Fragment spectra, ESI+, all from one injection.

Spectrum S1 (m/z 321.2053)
69.0700 ... 30% "C5H9+"
81.0698 ... 25% "C6H9+"
83.0854 ... 32% "C6H11+"
91.0541 ... 85% "C7H7+"
93.0699 ... 21% "C7H9+"
95.0853 ... 25% "C7H11+"
97.1011 ... 23% "C7H13+"
99.0803 ... 54% "C6H11O+"
107.0852 ... 26% "C8H11+"
109.0648 ... 23% "C7H9O+"
109.1009 ... 20% "C8H13+"
119.0855 ... 21% "C9H11+"
127.0752 ... 97% "C7H11O2+ (C12H18O2 lost)"
136.1120 ... 59%
147.1166 ... 36% "C11H15+ (C8H14O4 lost)"
149.0959 ... 19% "C10H13O+ (C9H16O3 lost)"
171.1165 ... 25% "C13H15+ (C6H14O4 lost)"
177.1272 ... 45% "C12H17O+ (C7H12O3 lost)"
183.1741 ... 24% "C12H23O+ (C7H6O3 lost)"
187.1479 ... 21% "C14H19+ (C5H10O4 lost)"
193.1225 ... 19% "C12H17O2+ (C7H12O2 lost)"
195.0992 ... 18%
217.1223 ... 19% "C14H17O2+ (C5H12O2 lost)"
223.1327 ... 22% "C13H19O3+ (C6H10O lost)"
257.1899 ... 63% "C18H25O+ (CH2O2 + H2O lost)"
275.2002 ... 47% "C18H27O2+ (CH2O2 lost)"
303.1948 ... 41% "C19H27O3+ (H2O lost)"
321.2039 ... 100% "C19H29O4+ (precursor)"
-> Ion C19H29O4+, likely [M+H]+ of C19H28O4; structure open. Estimated probability 0.84. RT = 5.3 min

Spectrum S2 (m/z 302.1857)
71.0492 ... 2%
81.0699 ... 3%
93.0698 ... 3%
94.0651 ... 4%
95.0603 ... 17% "C5H7N2+"
95.0853 ... 3%
99.0440 ... 3%
107.0855 ... 3%
109.0645 ... 2%
109.1008 ... 2%
121.1011 ... 2%
123.0438 ... 2%
137.0597 ... 20% "C8H9O2+ (C9H15N3 lost)"
151.0389 ... 8%
151.0747 ... 2%
164.1432 ... 8% "C11H18N+ (C6H6N2O2 lost)"
174.1025 ... 2%
175.1110 ... 2%
176.1183 ... 15% "C10H14N3+ (C7H10O2 lost)"
176.1426 ... 9% "C12H18N+ (C5H6N2O2 lost)"
182.0679 ... 2%
188.1181 ... 20% "C11H14N3+ (C6H10O2 lost)"
242.0899 ... 2%
243.1007 ... 2%
258.1963 ... 100% "C16H24N3+ (CO2 lost)"
259.1997 ... 10%
271.0950 ... 2%
302.1858 ... 24% "C17H24N3O2+ (precursor)"
-> Formula only (level 4): C17H23N3O2, [M+H]+. RT = 4.0 min

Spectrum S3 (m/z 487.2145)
151.0388 ... 1% "C8H7O3+"
181.0494 ... 1% "C9H9O4+"
191.0814 ... 1%
203.0523 ... 1% "C6H12NaO6+"
275.0733 ... 1% "C9H16NaO8+"
307.1277 ... 1%
325.1383 ... 1%
335.0942 ... 11% "C11H20NaO10+ (C10H16O lost)"
336.0982 ... 1%
355.1720 ... 4% "C16H28NaO7+ (C5H8O4 lost)"
451.1700 ... 1%
487.2141 ... 100% "C21H36NaO11+ (precursor)"
-> Ion C21H36NaO11+, likely [M+Na]+ of C21H36O11; structure open. Estimated probability 0.97. RT = 3.2 min

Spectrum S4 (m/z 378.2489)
59.0494 ... 100% "C3H7O+"
71.0491 ... 10% "C4H7O+"
81.0698 ... 8% "C6H9+"
83.0491 ... 10% "C5H7O+"
85.0647 ... 8% "C5H9O+"
93.0698 ... 11% "C7H9+"
95.0854 ... 14% "C7H11+"
99.0439 ... 13% "C5H7O2+"
101.0596 ... 7% "C5H9O2+"
107.0490 ... 16% "C7H7O+"
107.0854 ... 15% "C8H11+"
109.0648 ... 11% "C7H9O+"
109.1011 ... 9% "C8H13+"
111.0803 ... 9% "C7H11O+"
121.1011 ... 9%
123.0803 ... 10% "C8H11O+"
125.0959 ... 22%
127.0754 ... 8% "C7H11O2+"
127.1116 ... 13% "C8H15O+"
133.1010 ... 8% "C10H13+"
135.0803 ... 7% "C9H11O+"
147.1167 ... 8% "C11H15+"
149.0959 ... 9% "C10H13O+"
155.1064 ... 9% "C9H15O2+"
165.1272 ... 9% "C11H17O+"
209.1170 ... 10%
316.1065 ... 15%
361.1812 ... 9%
-> Ion C18H36NO7+, likely [M+NH4]+ of C18H32O7; structure open. Estimated probability 0.95. RT = 4.1 min

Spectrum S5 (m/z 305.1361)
69.0335 ... 4% "C4H5O+"
71.0490 ... 2%
81.0699 ... 3% "C6H9+"
85.0648 ... 2%
93.0697 ... 2%
95.0491 ... 2%
95.0856 ... 2%
99.0441 ... 2%
107.0854 ... 3% "C8H11+ (C7H11NaO5 lost)"
109.0648 ... 3% "C7H9O+ (C8H13NaO4 lost)"
109.1012 ... 2%
111.0803 ... 2%
113.0596 ... 62% "C6H9O2+ (C9H13NaO3 lost)"
114.0629 ... 5%
119.0856 ... 1%
123.0803 ... 2%
125.0960 ... 1%
133.1009 ... 2%
135.0804 ... 3% "C9H11O+ (C6H11NaO4 lost)"
137.0598 ... 2%
147.1168 ... 1%
149.0960 ... 2%
151.0394 ... 2%
159.1169 ... 2%
163.1114 ... 2%
259.1678 ... 2%
287.1618 ... 4%
305.1339 ... 100% "C15H22NaO5+ (precursor)"
-> Ion C15H22NaO5+, likely [M+Na]+ of C15H22O5; structure open. Estimated probability 0.90. RT = 3.8 min

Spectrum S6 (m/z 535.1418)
85.0283 ... 1%
87.0439 ... 4% "C4H7O2+"
89.0595 ... 11% "C4H9O2+"
103.0388 ... 11% "C4H7O3+"
131.0700 ... 1% "C6H11O3+"
133.0858 ... 8% "C6H13O3+"
145.0856 ... 1%
147.0650 ... 2% "C6H11O4+"
167.0700 ... 1% "C9H11O3+"
177.0155 ... 2% "C7H6NaO4+"
177.1119 ... 2% "C8H17O4+"
181.0494 ... 2% "C9H9O4+"
191.0910 ... 2% "C8H15O5+"
192.0391 ... 24% "C8H9NaO4+•"
193.0466 ... 5% "C8H10NaO4+"
195.1013 ... 1%
205.0466 ... 1%
219.1013 ... 1%
220.0337 ... 2%
221.0411 ... 1%
235.1171 ... 1%
365.0836 ... 6% "C15H18NaO9+ (C8H10O4 lost)"
374.0861 ... 1%
504.1228 ... 3% "C22H25NaO12+•"
505.1316 ... 2% "C22H26NaO12+ (CH2O lost)"
517.0951 ... 4%
517.2821 ... 1%
535.1415 ... 100% "C23H28NaO13+ (precursor)"
-> Ion C23H28NaO13+, likely [M+Na]+ of C23H28O13; structure open. Estimated probability 0.97. RT = 3.1 min.
Candidates for C23H28O13 [M+Na]+, with the chance of each: 0.15 COc1cc(OC2OC(COC(=O)c3cc(OC)c(O)c(OC)c3)C(O)C(O)C2O)cc(OC)c1O (in silico); 0.13 COc1cc(C(=O)OCC2OC(Oc3c(OC)cc(O)cc3OC)C(O)C(O)C2O)cc(OC)c1O; 0.09 COc1cc(C(=O)OCC2OC(Oc3cc(O)c(OC)c(OC)c3)C(O)C(O)C2O)cc(OC)c1O; 0.63 something else

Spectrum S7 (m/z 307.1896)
81.0698 ... 14% "C6H9+"
93.0699 ... 12% "C7H9+"
95.0490 ... 15% "C6H7O+"
95.0854 ... 20% "C7H11+"
99.0440 ... 15% "C5H7O2+"
99.0804 ... 12% "C6H11O+"
107.0854 ... 18% "C8H11+"
109.0647 ... 14% "C7H9O+ (C11H18O3 lost)"
109.1012 ... 15% "C8H13+ (C10H14O4 lost)"
119.0853 ... 12% "C9H11+ (C9H16O4 lost)"
121.0648 ... 12% "C8H9O+ (C10H18O3 lost)"
123.0803 ... 18% "C8H11O+ (C10H16O3 lost)"
133.1009 ... 12% "C10H13+ (C8H14O4 lost)"
135.0804 ... 14% "C9H11O+ (C9H16O3 lost)"
149.0960 ... 44% "C10H13O+ (C8H14O3 lost)"
151.1112 ... 11% "C10H15O+ (C8H12O3 lost)"
161.0959 ... 13% "C11H13O+ (C7H14O3 lost)"
163.0753 ... 11% "C10H11O2+ (C8H16O2 lost)"
179.1070 ... 11% "C11H15O2+ (C7H12O2 lost)"
193.1223 ... 12% "C12H17O2+ (C6H10O2 lost)"
203.1066 ... 15% "C13H15O2+ (C5H12O2 lost)"
221.1170 ... 29% "C13H17O3+ (C5H10O lost)"
229.1588 ... 21% "C16H21O+ (C2H6O3 lost)"
243.1740 ... 13% "C17H23O+ (CH2O2 + H2O lost)"
247.1689 ... 81% "C16H23O2+ (C2H4O2 lost)"
261.1853 ... 12% "C17H25O2+ (CH2O2 lost)"
289.1792 ... 36% "C18H25O3+ (H2O lost)"
307.1884 ... 100% "C18H27O4+ (precursor)"
-> Composition C18H27O4+; not identified further. Estimated probability 0.98. RT = 4.8 min

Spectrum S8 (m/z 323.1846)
71.0491 ... 11% "C4H7O+"
93.0698 ... 10% "C7H9+"
95.0854 ... 16% "C7H11+"
99.0440 ... 10% "C5H7O2+"
107.0854 ... 17% "C8H11+"
109.0647 ... 12% "C7H9O+"
109.1011 ... 14% "C8H13+"
119.0854 ... 11% "C9H11+"
121.1010 ... 13%
135.0802 ... 15% "C9H11O+ (C9H16O4 lost)"
137.0597 ... 15% "C8H9O2+ (C10H18O3 lost)"
137.0959 ... 95% "C9H13O+ (C9H14O4 lost)"
141.0910 ... 19% "C8H13O2+ (C10H14O3 lost)"
145.1008 ... 11% "C11H13+ (C7H14O5 lost)"
153.0908 ... 20% "C9H13O2+ (C9H14O3 lost)"
161.1322 ... 34% "C12H17+ (C6H10O5 lost)"
165.0907 ... 29% "C10H13O2+ (C8H14O3 lost)"
167.0700 ... 17% "C9H11O3+ (C9H16O2 lost)"
167.1065 ... 19% "C10H15O2+ (C8H12O3 lost)"
231.1740 ... 12% "C16H23O+ (C2H4O4 lost)"
243.0607 ... 15%
259.1690 ... 36% "C17H23O2+ (CH2O2 + H2O lost)"
277.1795 ... 58% "C17H25O3+ (CH2O2 lost)"
281.1167 ... 20%
287.1639 ... 14% "C18H23O3+ (2 H2O lost)"
305.1746 ... 33% "C18H25O4+ (H2O lost)"
305.2106 ... 10%
323.1841 ... 100% "C18H27O5+ (precursor)"
-> Composition C18H27O5+; not identified further. Estimated probability 0.98. RT = 4.5 min

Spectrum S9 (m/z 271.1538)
81.0698 ... 21% "C6H9+ (C8H14O5 lost)"
93.0698 ... 23% "C7H9+ (C7H14O5 lost)"
95.0854 ... 22% "C7H11+ (C7H12O5 lost)"
97.0647 ... 30% "C6H9O+ (C8H14O4 lost)"
99.0440 ... 27% "C5H7O2+ (C9H16O3 lost)"
107.0854 ... 17% "C8H11+ (C6H12O5 lost)"
109.0647 ... 25% "C7H9O+ (C7H14O4 lost)"
121.0647 ... 48% "C8H9O+ (C6H14O4 lost)"
125.0598 ... 19% "C7H9O2+ (C7H14O3 lost)"
135.0804 ... 19% "C9H11O+ (C5H12O4 lost)"
139.0753 ... 18% "C8H11O2+ (C6H12O3 lost)"
143.0701 ... 16% "C7H11O3+ (C7H12O2 lost)"
147.1165 ... 29% "C11H15+ (C3H8O5 lost)"
165.0698 ... 23%
165.0888 ... 17%
165.1272 ... 22% "C11H17O+ (C3H6O4 lost)"
175.1116 ... 28% "C12H15O+ (C2H8O4 lost)"
183.0804 ... 28% "C13H11O+ (CH12O4 lost)"
189.1272 ... 27% "C13H17O+ (CH6O4 lost)"
193.1223 ... 37% "C12H17O2+ (C2H6O3 lost)"
199.1115 ... 29% "C14H15O+ (H8O4 lost)"
207.1378 ... 20% "C13H19O2+ (CH2O2 + H2O lost)"
211.0753 ... 40%
211.1324 ... 16% "C12H19O3+ (C2H4O2 lost)"
217.1220 ... 100% "C14H17O2+ (3 H2O lost)"
235.1326 ... 77% "C14H19O3+ (2 H2O lost)"
253.1432 ... 57% "C14H21O4+ (H2O lost)"
271.1506 ... 24% "C14H23O5+ (precursor)"
-> Composition C14H23O5+; not identified further. Estimated probability 0.99. RT = 3.0 min

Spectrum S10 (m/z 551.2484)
107.0854 ... 4% "C8H11+"
133.1011 ... 25% "C10H13+"
135.0803 ... 2%
137.0960 ... 12% "C9H13O+"
140.0466 ... 2%
149.1321 ... 3%
155.0701 ... 4%
181.0493 ... 100% "C9H9O4+"
182.0528 ... 5%
191.1428 ... 15% "C13H19O+"
199.0599 ... 7% "C9H11O5+"
325.0910 ... 4% "C15H17O8+"
343.1019 ... 6% "C15H19O9+"
435.2402 ... 2%
493.2807 ... 3%
533.3152 ... 4%
-> Ion C28H39O11+, likely [M+H]+ of C28H38O11; structure open. Estimated probability 0.96. RT = 4.1 min.
Candidates for C28H38O11 [M+H]+, with the chance of each: 0.22 COc1cc(C(=O)OCC2OC(OC(C)C=CC3C(C)=CC(=O)CC3(C)C)C(O)C(O)C2O)cc(OC)c1O (in silico); 0.78 something else

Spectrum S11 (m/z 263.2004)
81.0698 ... 7% "C6H9+ (C11H18O2 lost)"
93.0698 ... 6% "C7H9+ (C10H18O2 lost)"
95.0854 ... 19% "C7H11+ (C10H16O2 lost)"
97.0647 ... 7% "C6H9O+ (C11H18O lost)"
105.0697 ... 4% "C8H9+ (C9H18O2 lost)"
107.0854 ... 9% "C8H11+ (C9H16O2 lost)"
109.0647 ... 24% "C7H9O+ (C10H18O lost)"
109.1011 ... 10% "C8H13+ (C9H14O2 lost)"
111.0803 ... 14% "C7H11O+ (C10H16O lost)"
119.0855 ... 4% "C9H11+ (C8H16O2 lost)"
121.1010 ... 6%
123.0803 ... 39% "C8H11O+ (C9H16O lost)"
123.1167 ... 4% "C9H15+ (C8H12O2 lost)"
133.1012 ... 5% "C10H13+ (C7H14O2 lost)"
135.0800 ... 5% "C9H11O+ (C8H16O lost)"
135.1167 ... 19% "C10H15+ (C7H12O2 lost)"
145.1009 ... 5% "C11H13+ (C6H14O2 lost)"
147.1164 ... 4% "C11H15+ (C6H12O2 lost)"
149.0959 ... 4% "C10H13O+ (C7H14O lost)"
149.1326 ... 4% "C11H17+ (C6H10O2 lost)"
159.1171 ... 4% "C12H15+ (C5H12O2 lost)"
163.1118 ... 4% "C11H15O+ (C6H12O lost)"
187.1481 ... 6% "C14H19+ (C3H8O2 lost)"
215.1791 ... 6% "C16H23+ (CH4O2 lost)"
227.1793 ... 11% "C17H23+ (2 H2O lost)"
233.1900 ... 8% "C16H25O+ (CH2O lost)"
245.1898 ... 9% "C17H25O+ (H2O lost)"
263.2002 ... 100% "C17H27O2+ (precursor)"
-> Ion C17H27O2+, likely [M+H]+ of C17H26O2; structure open. Estimated probability 0.77. RT = 4.9 min.
Candidates for C17H26O2 [M+H]+, with the chance of each: 0.18 CC1(CO)CCCC2(C)C3CCC(=O)C=C3CCC12; 0.82 something else

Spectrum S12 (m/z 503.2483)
69.0335 ... 3%
85.0282 ... 5% "C4H5O2+"
107.0853 ... 6% "C8H11+"
109.0646 ... 4% "C7H9O+"
121.1010 ... 5%
133.1010 ... 100% "C10H13+"
134.1043 ... 6%
135.0803 ... 7% "C9H11O+"
137.0959 ... 45% "C9H13O+"
149.0957 ... 2%
149.1323 ... 13% "C11H17+"
151.1117 ... 5% "C10H15O+"
163.1478 ... 3%
165.1271 ... 9% "C11H17O+"
173.1321 ... 7% "C13H17+"
191.1428 ... 80% "C13H19O+"
192.1464 ... 6%
209.1534 ... 90% "C13H21O2+"
210.1567 ... 9%
323.1271 ... 3%
-> Composition C24H39O11+; not identified further. Estimated probability 1.00. RT = 3.3 min

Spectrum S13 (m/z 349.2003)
71.0492 ... 5% "C4H7O+"
81.0698 ... 6% "C6H9+"
93.0698 ... 6% "C7H9+"
95.0491 ... 5% "C6H7O+"
95.0854 ... 7% "C7H11+"
99.0441 ... 6% "C5H7O2+"
105.0698 ... 6% "C8H9+"
107.0855 ... 7% "C8H11+"
109.0649 ... 5% "C7H9O+"
113.0594 ... 7% "C6H9O2+"
119.0855 ... 5% "C9H11+"
121.1011 ... 5%
131.0855 ... 8% "C10H11+"
133.1012 ... 4% "C10H13+"
145.1011 ... 9% "C11H13+"
147.1166 ... 6% "C11H15+"
159.1167 ... 9% "C12H15+ (C8H14O5 lost)"
187.1480 ... 36% "C14H19+ (C6H10O5 lost)"
188.1515 ... 4%
197.1324 ... 5% "C15H17+ (C5H12O5 lost)"
215.1429 ... 11% "C15H19O+ (C5H10O4 lost)"
233.1534 ... 24% "C15H21O2+ (C5H8O3 lost)"
251.1253 ... 4%
257.1899 ... 5% "C18H25O+ (C2H4O4 lost)"
285.1845 ... 20% "C19H25O2+ (CH2O2 + H2O lost)"
303.1950 ... 11% "C19H27O3+ (CH2O2 lost)"
331.1898 ... 11% "C20H27O4+ (H2O lost)"
349.1994 ... 100% "C20H29O5+ (precursor)"
-> Composition C20H29O5+; not identified further. Estimated probability 1.00. RT = 5.1 min

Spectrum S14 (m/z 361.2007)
71.0491 ... 9% "C4H7O+"
81.0698 ... 11% "C6H9+"
93.0698 ... 8% "C7H9+"
95.0855 ... 12% "C7H11+"
107.0854 ... 12% "C8H11+"
109.0646 ... 11% "C7H9O+"
109.1011 ... 9% "C8H13+"
121.1011 ... 32%
125.0960 ... 10%
133.1011 ... 11% "C10H13+"
147.1168 ... 9% "C11H15+"
159.1166 ... 34% "C12H15+"
167.0701 ... 14% "C9H11O3+ (C12H18O2 lost)"
171.1165 ... 11% "C13H15+ (C8H14O5 lost)"
181.1218 ... 10% "C11H17O2+ (C10H12O3 lost)"
191.1066 ... 10% "C12H15O2+ (C9H14O3 lost)"
193.0858 ... 16% "C11H13O3+ (C10H16O2 lost)"
203.1064 ... 100% "C13H15O2+ (C8H14O3 lost)"
204.1095 ... 9%
213.1270 ... 14% "C15H17O+ (C6H12O4 lost)"
245.1170 ... 14% "C15H17O3+ (C6H12O2 lost)"
255.1740 ... 14% "C18H23O+ (C3H6O4 lost)"
273.1843 ... 10% "C18H25O2+ (C3H4O3 lost)"
279.1950 ... 11% "C17H27O3+ (C4H2O2 lost)"
283.1689 ... 25% "C19H23O2+ (C2H6O3 lost)"
286.1558 ... 9%
301.1794 ... 55% "C19H25O3+ (C2H4O2 lost)"
361.1989 ... 80% "C21H29O5+ (precursor)"
-> Composition C21H29O5+; not identified further. Estimated probability 0.99. RT = 5.2 min

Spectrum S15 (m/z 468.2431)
109.0648 ... 12% "C7H9O+"
121.0647 ... 34% "C8H9O+"
123.0439 ... 32% "C7H7O2+"
137.0596 ... 61% "C8H9O2+"
139.0752 ... 13% "C8H11O2+"
147.0436 ... 12% "C9H7O2+"
147.1166 ... 13% "C11H15+"
151.0388 ... 19% "C8H7O3+"
157.0858 ... 15% "C8H13O3+"
163.0388 ... 15% "C9H7O3+"
175.1114 ... 13% "C12H15O+"
189.1270 ... 12% "C13H17O+"
191.0813 ... 31%
193.1220 ... 15% "C12H17O2+"
199.1121 ... 14% "C14H15O+"
207.1380 ... 15% "C13H19O2+"
211.1326 ... 25% "C12H19O3+"
217.1220 ... 80% "C14H17O2+"
235.1325 ... 92% "C14H19O3+"
253.1430 ... 100% "C14H21O4+"
254.1466 ... 10%
271.1534 ... 19% "C14H23O5+ (C6H15NO6 lost)"
289.1645 ... 19% "C14H25O6+ (C6H13NO5 lost)"
303.0855 ... 12%
307.1270 ... 27%
325.1374 ... 16%
409.2225 ... 9%
451.2730 ... 31%
-> Ion C20H38NO11+, likely [M+NH4]+ of C20H34O11; structure open. Estimated probability 0.99. RT = 3.3 min

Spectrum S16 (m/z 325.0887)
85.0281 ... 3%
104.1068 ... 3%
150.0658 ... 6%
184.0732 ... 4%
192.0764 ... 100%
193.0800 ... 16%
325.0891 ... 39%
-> Ion C13H18NaO8+, likely [M+Na]+ of C13H18O8; structure open. Another ion of the same compound would help confirm this. Estimated probability 0.91. RT = 0.5 min

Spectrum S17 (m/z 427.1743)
59.0494 ... 14% "C3H7O+"
83.0491 ... 10% "C5H7O+"
83.0855 ... 10% "C6H11+"
93.0699 ... 10% "C7H9+"
95.0855 ... 17% "C7H11+"
97.1012 ... 11% "C7H13+"
99.0439 ... 10% "C5H7O2+"
107.0854 ... 12% "C8H11+"
109.1011 ... 13% "C8H13+"
119.0854 ... 13% "C9H11+"
123.0439 ... 33% "C7H7O2+"
125.0959 ... 20%
133.1010 ... 10% "C10H13+"
137.0960 ... 19% "C9H13O+"
147.0437 ... 9% "C9H7O2+"
151.1116 ... 8% "C10H15O+"
193.0494 ... 10% "C10H9O4+"
205.0495 ... 100% "C11H9O4+"
217.0494 ... 20% "C12H9O4+"
227.1273 ... 11% "C12H19O4+"
235.0598 ... 9% "C12H11O5+ (C12H16O2 lost)"
275.1277 ... 37% "C16H19O4+ (C8H8O3 lost)"
287.1275 ... 17% "C17H19O4+ (C7H8O3 lost)"
317.1382 ... 23% "C18H21O5+ (C6H6O2 lost)"
330.3148 ... 16%
357.0965 ... 91% "C19H17O7+ (C5H10 lost)"
358.1000 ... 11%
427.1740 ... 24% "C24H27O7+ (precursor)"
-> Best formula C24H26O7 as [M+H]+; not identified further. RT = 5.0 min

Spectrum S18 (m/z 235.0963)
81.0334 ... 9% "C5H5O+ (C8H10O3 lost)"
109.1012 ... 3%
117.0697 ... 17% "C9H9+ (C4H6O4 lost)"
119.0854 ... 4%
135.1166 ... 3%
145.0646 ... 61% "C10H9O+ (C3H6O3 lost)"
146.0681 ... 3%
147.0801 ... 5% "C10H11O+ (C3H4O3 lost)"
155.0599 ... 4%
156.0565 ... 3%
157.0646 ... 3%
161.0592 ... 3%
167.0701 ... 3%
173.0595 ... 100% "C11H9O2+ (C2H6O2 lost)"
174.0629 ... 7%
175.0751 ... 6% "C11H11O2+ (C2H4O2 lost)"
175.1114 ... 3%
190.0622 ... 32% "C11H10O3+•"
191.0666 ... 3%
193.1585 ... 4%
202.0621 ... 3%
203.0701 ... 16% "C12H11O3+ (CH4O lost)"
205.0857 ... 33% "C12H13O3+ (CH2O lost)"
217.0857 ... 48% "C13H13O3+ (H2O lost)"
217.1215 ... 4%
218.0891 ... 4%
218.1285 ... 3%
235.0960 ... 11% "C13H15O4+ (precursor)"
-> Composition C13H15O4+; not identified further. Estimated probability 1.00. RT = 3.5 min

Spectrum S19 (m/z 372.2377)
55.0544 ... 5% "C4H7+"
67.0543 ... 6% "C5H7+"
79.0542 ... 5% "C6H7+"
81.0698 ... 9% "C6H9+"
83.0855 ... 5% "C6H11+"
93.0696 ... 7% "C7H9+"
95.0855 ... 9% "C7H11+"
97.1012 ... 7% "C7H13+"
99.0439 ... 8% "C5H7O2+"
99.0803 ... 11% "C6H11O+"
107.0854 ... 8% "C8H11+"
109.1010 ... 10% "C8H13+"
111.0802 ... 5% "C7H11O+"
119.0854 ... 6% "C9H11+"
121.1009 ... 5%
123.0803 ... 6% "C8H11O+"
125.0960 ... 8%
127.0752 ... 40% "C7H11O2+"
133.1009 ... 5% "C10H13+"
137.0594 ... 5% "C8H9O2+"
167.0702 ... 8% "C9H11O3+"
273.1847 ... 5% "C18H25O2+ (CH9NO4 lost)"
291.1952 ... 5% "C18H27O3+ (CH7NO3 lost)"
301.1794 ... 5% "C19H25O3+ (H9NO3 lost)"
313.1062 ... 5%
319.1902 ... 6% "C19H27O4+ (2 H2O + NH3 lost)"
337.2004 ... 100% "C19H29O5+ (H2O + NH3 lost)"
338.2041 ... 12%
-> Ion C19H34NO6+, likely [M+NH4]+ of C19H30O6; structure open. Estimated probability 0.95. RT = 4.7 min.
Candidates for C19H30O6 [M+NH4]+, with the chance of each: 0.13 CC1(C)C(=O)OC2CC3(CCC(CCCCCCCC(=O)O)O3)OC21 (in silico); 0.87 something else

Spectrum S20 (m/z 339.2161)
71.0491 ... 9% "C4H7O+"
81.0698 ... 12% "C6H9+"
93.0698 ... 11% "C7H9+"
95.0854 ... 18% "C7H11+"
99.0439 ... 8% "C5H7O2+"
99.0804 ... 7% "C6H11O+"
107.0855 ... 12% "C8H11+"
109.1011 ... 10% "C8H13+"
113.0959 ... 17% "C7H13O+"
119.0854 ... 9% "C9H11+"
121.1011 ... 42%
133.1010 ... 8% "C10H13+"
135.1167 ... 14% "C10H15+"
137.0597 ... 9% "C8H9O2+"
141.0908 ... 21% "C8H13O2+ (C11H18O3 lost)"
145.1009 ... 7% "C11H13+ (C8H18O5 lost)"
163.1115 ... 33% "C11H15O+ (C8H16O4 lost)"
181.1221 ... 100% "C11H17O2+ (C8H14O3 lost)"
189.1272 ... 15% "C13H17O+ (C6H14O4 lost)"
257.1897 ... 14% "C18H25O+ (CH6O4 lost)"
261.1846 ... 10% "C17H25O2+ (C2H6O3 lost)"
275.2000 ... 23% "C18H27O2+ (CH2O2 + H2O lost)"
279.1006 ... 7%
285.1845 ... 9% "C19H25O2+ (3 H2O lost)"
303.1945 ... 31% "C19H27O3+ (2 H2O lost)"
307.0961 ... 18%
321.2053 ... 52% "C19H29O4+ (H2O lost)"
339.2130 ... 12% "C19H31O5+ (precursor)"
-> Composition C19H31O5+; not identified further. Estimated probability 0.99. RT = 4.6 min

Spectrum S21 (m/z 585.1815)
123.0440 ... 39% "C7H7O2+"
139.0389 ... 100% "C7H7O3+"
140.0420 ... 4%
140.0680 ... 5%
147.0440 ... 9% "C9H7O2+"
163.0391 ... 4%
165.0545 ... 23% "C9H9O3+"
207.0648 ... 6% "C11H11O4+"
235.0601 ... 3%
271.0804 ... 4%
291.0861 ... 59% "C15H15O6+"
292.0905 ... 6%
-> Composition C26H33O15+; not identified further. Estimated probability 1.00. RT = 1.2 min

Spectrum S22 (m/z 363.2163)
71.0492 ... 4%
81.0697 ... 6% "C6H9+"
83.0854 ... 6% "C6H11+"
93.0697 ... 4% "C7H9+"
95.0854 ... 7% "C7H11+"
99.0440 ... 4% "C5H7O2+"
107.0853 ... 7% "C8H11+"
109.0646 ... 4%
109.1010 ... 6% "C8H13+"
119.0854 ... 4% "C9H11+"
121.1010 ... 6%
125.0961 ... 4%
127.1115 ... 4%
133.1010 ... 4% "C10H13+"
135.1168 ... 4% "C10H15+"
149.1323 ... 4%
159.1165 ... 4% "C12H15+"
167.0701 ... 34% "C9H11O3+ (C12H20O2 lost)"
171.1165 ... 18% "C13H15+ (C8H16O5 lost)"
231.1377 ... 6% "C15H19O2+ (C6H12O3 lost)"
239.1792 ... 7% "C18H23+ (C3H8O5 lost)"
257.1896 ... 100% "C18H25O+ (C3H6O4 lost)"
258.1932 ... 10%
285.1846 ... 8% "C19H25O2+ (C2H6O3 lost)"
299.2008 ... 5% "C20H27O2+ (CH2O2 + H2O lost)"
318.1100 ... 8%
345.2044 ... 11%
363.2137 ... 41% "C21H31O5+ (precursor)"
-> Composition C21H31O5+; not identified further. Estimated probability 1.00. RT = 5.2 min

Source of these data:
Source given for the study: built environment
Acquired on: Q Exactive
Preparation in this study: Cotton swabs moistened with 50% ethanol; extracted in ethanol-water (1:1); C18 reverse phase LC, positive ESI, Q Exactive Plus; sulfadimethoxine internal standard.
Sample metadata: material: plastic surface swab; setting: office building; method: C18 positive ESI Q Exactive Plus; surface location: couch; extract: 50% ethanol
Data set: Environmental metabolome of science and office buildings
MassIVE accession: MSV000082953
